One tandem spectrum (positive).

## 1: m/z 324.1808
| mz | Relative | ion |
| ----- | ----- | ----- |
| 109.101 | 68 |  |
| 121.101 | 188 |  |
| 141.055 | 43 | C7H9O3+ |
| 151.039 | 92 |  |
| 215.143 | 65 | C15H19O+ |
| 217.159 | 36 |  |
| 243.138 | 101 | C16H19O2+ |
| 261.149 | 792 | C16H21O3+ |
| 271.133 | 40 | C17H19O3+ |
| 289.144 | 158 | C17H21O4+ |
| 289.180 | 56 |  |
| 306.215 | 36 |  |
| 307.154 | 999 | C17H23O5+ |
| 324.182 | 121 | precursor |
Annotation: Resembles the [M+NH4]+ spectrum of Ambrosic acid (C=C(C(=O)O)C1CC2(C)C(=O)CCC23OC1CC3C, m/z 282.1700); the precursor differs by +C2H2O. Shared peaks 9, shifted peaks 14. Ion C17H26NO5+, neutral C17H22O5. The link is tentative. tR 6.8 min.

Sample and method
Source given for the study: Ocean Environmental Samples
MS platform: Q Exactive
Study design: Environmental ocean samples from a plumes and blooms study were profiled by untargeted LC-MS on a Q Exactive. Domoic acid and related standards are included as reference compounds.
Method: Q Exactive LC-MS
Study: 220420 PlumesBlooms EnvMetabOrbi
Repository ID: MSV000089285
